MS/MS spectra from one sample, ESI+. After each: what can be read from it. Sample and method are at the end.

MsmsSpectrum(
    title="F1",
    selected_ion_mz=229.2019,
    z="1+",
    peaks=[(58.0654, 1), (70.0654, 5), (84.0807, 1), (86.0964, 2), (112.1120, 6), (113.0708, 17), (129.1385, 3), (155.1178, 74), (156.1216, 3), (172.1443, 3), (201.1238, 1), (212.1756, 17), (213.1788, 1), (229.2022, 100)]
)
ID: Likely formula C11H24N4O ([M+H]+, ion C11H25N4O+). Confidence 0.92. Eluted at 151 s.
Fragment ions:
- m/z 229.2022 C11H25N4O+ (precursor)
- m/z 212.1756 C11H22N3O+ loss of NH3
- m/z 172.1443 C8H18N3O+ loss of C3H7N
- m/z 155.1178 C8H15N2O+ loss of C3H10N2
- m/z 113.0708 C5H9N2O+
- m/z 112.1120 C7H14N+
- m/z 70.0654 C4H8N+
Candidates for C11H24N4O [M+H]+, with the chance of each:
- NCCCNCCCCN1CCCNC1=O (in silico), p=0.15
- N-(3-aminopropyl)-N'-(3-isocyanatopropyl)butane-1,4-diamine, NCCCNCCCCNCCCN=C=O, p=0.03
- none of these, p=0.82

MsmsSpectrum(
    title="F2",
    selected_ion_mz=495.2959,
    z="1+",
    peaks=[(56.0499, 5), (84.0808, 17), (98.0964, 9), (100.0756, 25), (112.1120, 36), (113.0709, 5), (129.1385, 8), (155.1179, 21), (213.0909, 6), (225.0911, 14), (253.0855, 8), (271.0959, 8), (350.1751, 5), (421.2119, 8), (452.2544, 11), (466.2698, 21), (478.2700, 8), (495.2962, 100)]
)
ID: Likely formula C28H38N4O4 ([M+H]+, ion C28H39N4O4+). Likely class: Macrolactams. Confidence 0.98. Eluted at 149 s.
Fragment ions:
- m/z 495.2962 C28H39N4O4+ (precursor)
- m/z 478.2700 C28H36N3O4+ loss of NH3
- m/z 466.2698 C27H36N3O4+ loss of CH3N
- m/z 452.2544 C26H34N3O4+ loss of C2H5N
- m/z 421.2119 C25H29N2O4+ loss of C3H10N2
- m/z 350.1751 C22H24NO3+
- m/z 271.0959 C16H15O4+
- m/z 253.0855 C16H13O3+
- m/z 225.0911 C15H13O2+
- m/z 213.0909 C14H13O2+
- m/z 155.1179 C8H15N2O+
- m/z 129.1385 C7H17N2+
- m/z 113.0709 C5H9N2O+
- m/z 112.1120 C7H14N+
- m/z 100.0756 C5H10NO+
- m/z 98.0964 C6H12N+
- m/z 84.0808 C5H10N+
- m/z 56.0499 C3H6N+
Candidates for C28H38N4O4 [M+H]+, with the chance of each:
- O=C1CC2NCCCNCCCCN(CCCN1)C(=O)CCc1ccc(O)c(c1)Oc1ccc2cc1 (in silico), p=0.18
- none of these, p=0.82

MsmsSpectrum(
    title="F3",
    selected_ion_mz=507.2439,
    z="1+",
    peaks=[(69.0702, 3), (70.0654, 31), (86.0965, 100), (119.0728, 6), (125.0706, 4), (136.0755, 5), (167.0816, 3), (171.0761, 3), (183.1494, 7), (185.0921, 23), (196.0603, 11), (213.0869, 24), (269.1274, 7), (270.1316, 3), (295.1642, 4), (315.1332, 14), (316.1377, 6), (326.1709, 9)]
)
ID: Likely formula C24H34N4O8 ([M+H]+, ion C24H35N4O8+). Confidence 0.96. Eluted at 147 s.
Fragment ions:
- m/z 326.1709 C15H24N3O5+
- m/z 315.1332 C17H19N2O4+
- m/z 269.1274 C16H17N2O2+
- m/z 213.0869 C9H13N2O4+
- m/z 196.0603 C9H10NO4+
- m/z 185.0921 C8H13N2O3+
- m/z 183.1494 C10H19N2O+
- m/z 136.0755 C8H10NO+
- m/z 125.0706 C6H9N2O+
- m/z 86.0965 C5H12N+
- m/z 70.0654 C4H8N+
Candidates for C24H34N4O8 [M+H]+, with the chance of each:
- CCC(C)C(NC(=O)C1CCCN1C(=O)C(N)CC(=O)O)C(=O)NC(Cc1ccc(O)cc1)C(=O)O (in silico), p=0.15
- none of these, p=0.85

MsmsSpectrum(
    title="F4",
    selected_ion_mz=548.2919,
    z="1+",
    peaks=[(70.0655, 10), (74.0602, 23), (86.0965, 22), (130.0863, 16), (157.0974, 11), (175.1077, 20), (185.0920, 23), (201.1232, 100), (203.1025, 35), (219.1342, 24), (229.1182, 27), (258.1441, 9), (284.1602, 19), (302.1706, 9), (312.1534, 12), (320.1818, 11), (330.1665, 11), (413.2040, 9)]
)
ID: Likely formula C23H41N5O10 ([M+H]+, ion C23H42N5O10+). Likely class: Carboxylic acids and derivatives. Confidence 0.99. Eluted at 145 s.
Fragment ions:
- m/z 330.1665 C14H24N3O6+
- m/z 320.1818 C13H26N3O6+
- m/z 302.1706 C13H24N3O5+
- m/z 284.1602 C13H22N3O4+
- m/z 258.1441 C11H20N3O4+
- m/z 229.1182 C10H17N2O4+
- m/z 219.1342 C9H19N2O4+
- m/z 203.1025 C8H15N2O4+
- m/z 201.1232 C9H17N2O3+
- m/z 185.0920 C8H13N2O3+
- m/z 175.1077 C7H15N2O3+
- m/z 157.0974 C7H13N2O2+
- m/z 130.0863 C6H12NO2+
- m/z 86.0965 C5H12N+
- m/z 74.0602 C3H8NO+
- m/z 70.0655 C4H8N+

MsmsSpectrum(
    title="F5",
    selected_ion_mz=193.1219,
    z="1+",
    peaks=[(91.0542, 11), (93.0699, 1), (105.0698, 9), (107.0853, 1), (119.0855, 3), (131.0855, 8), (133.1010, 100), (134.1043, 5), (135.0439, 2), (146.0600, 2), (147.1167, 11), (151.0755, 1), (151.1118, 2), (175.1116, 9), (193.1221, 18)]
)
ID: Ion formula C12H17O2+; adduct and structure open. Confidence 1.00. Eluted at 150 s.
Fragment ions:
- m/z 193.1221 C12H17O2+ (precursor)
- m/z 175.1116 C12H15O+ loss of H2O
- m/z 147.1167 C11H15+ loss of CH2O2
- m/z 133.1010 C10H13+ loss of C2H4O2
- m/z 131.0855 C10H11+ loss of C2H6O2
- m/z 105.0698 C8H9+ loss of C4H8O2
- m/z 91.0542 C7H7+

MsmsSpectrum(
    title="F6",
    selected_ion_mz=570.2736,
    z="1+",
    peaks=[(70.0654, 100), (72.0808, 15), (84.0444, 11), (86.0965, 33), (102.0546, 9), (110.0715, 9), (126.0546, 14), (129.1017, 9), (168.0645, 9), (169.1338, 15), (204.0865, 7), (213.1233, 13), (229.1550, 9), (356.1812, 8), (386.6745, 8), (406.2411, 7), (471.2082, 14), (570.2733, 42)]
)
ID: Likely formula C23H41N5O10 ([M+Na]+, ion C23H41N5NaO10+). Likely class: Carboxylic acids and derivatives. This ion alone may not settle the call. Confidence 0.92. Eluted at 146 s.
Fragment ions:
- m/z 570.2733 C23H41N5NaO10+ (precursor)
- m/z 471.2082 C20H31N4O9+ loss of C3H10NNaO
- m/z 356.1812 C16H26N3O6+
- m/z 229.1550 C11H21N2O3+
- m/z 213.1233 C10H17N2O3+
- m/z 169.1338 C9H17N2O+
- m/z 129.1017 C6H13N2O+
- m/z 126.0546 C6H8NO2+
- m/z 110.0715 C5H8N3+
- m/z 102.0546 C4H8NO2+
- m/z 86.0965 C5H12N+
- m/z 84.0444 C4H6NO+
- m/z 72.0808 C4H10N+
- m/z 70.0654 C4H8N+

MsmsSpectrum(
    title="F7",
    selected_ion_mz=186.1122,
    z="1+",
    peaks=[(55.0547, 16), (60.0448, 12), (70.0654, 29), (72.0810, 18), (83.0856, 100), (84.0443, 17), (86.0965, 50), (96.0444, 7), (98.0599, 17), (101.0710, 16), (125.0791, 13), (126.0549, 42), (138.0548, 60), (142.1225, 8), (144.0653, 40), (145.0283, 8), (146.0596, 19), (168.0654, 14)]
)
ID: Likely formula C9H15NO3 ([M+H]+, ion C9H16NO3+). Likely class: Carboxylic acids and derivatives. Confidence 0.91. Eluted at 150 s.
Fragment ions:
- m/z 144.0653 C6H10NO3+ loss of C3H6
- m/z 142.1225 C8H16NO+ loss of CO2
- m/z 138.0548 C7H8NO2+ loss of C2H8O
- m/z 126.0549 C6H8NO2+ loss of C3H8O
- m/z 98.0599 C5H8NO+ loss of C4H8O2
- m/z 96.0444 C5H6NO+ loss of C4H10O2
- m/z 86.0965 C5H12N+
- m/z 84.0443 C4H6NO+
- m/z 83.0856 C6H11+
- m/z 72.0810 C4H10N+
- m/z 70.0654 C4H8N+
- m/z 60.0448 C2H6NO+
- m/z 55.0547 C4H7+

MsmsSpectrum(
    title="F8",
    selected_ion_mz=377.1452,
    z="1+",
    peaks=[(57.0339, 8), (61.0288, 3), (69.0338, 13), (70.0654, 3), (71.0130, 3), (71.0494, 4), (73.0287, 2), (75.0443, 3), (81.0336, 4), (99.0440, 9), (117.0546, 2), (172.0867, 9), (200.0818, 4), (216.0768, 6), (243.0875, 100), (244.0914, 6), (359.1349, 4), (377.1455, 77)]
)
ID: Riboflavin, C17H20N4O6, [M+H]+, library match (level 2). SMILES Cc1cc2nc3c(O)nc(=O)nc-3n(CC(O)C(O)C(O)CO)c2cc1C. Compound class: Organoheterocyclic compounds > Pteridines and derivatives. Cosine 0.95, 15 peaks. Eluted at 149 s.
Fragment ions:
- m/z 377.1455 C17H21N4O6+ (precursor)
- m/z 359.1349 C17H19N4O5+ loss of H2O
- m/z 243.0875 C12H11N4O2+ (*n1c2nc(=O)nc(O)c-2nc2cc(C)c(C)cc21)
- m/z 216.0768 C11H10N3O2+
- m/z 200.0818 C11H10N3O+
- m/z 172.0867 C10H10N3+
- m/z 117.0546 C5H9O3+
- m/z 99.0440 C5H7O2+
- m/z 81.0336 C5H5O+
- m/z 75.0443 C3H7O2+
- m/z 73.0287 C3H5O2+
- m/z 71.0494 C4H7O+
- m/z 71.0130 C3H3O2+
- m/z 69.0338 C4H5O+
- m/z 61.0288 C2H5O2+
- m/z 57.0339 C3H5O+

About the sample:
Organism: Homo sapiens
Mass spectrometer: Q Exactive
Preparation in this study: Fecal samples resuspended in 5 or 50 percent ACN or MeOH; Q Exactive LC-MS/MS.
Sample: extract: 5% acetonitrile; material: feces
Dataset: Fecal characterization test dataset
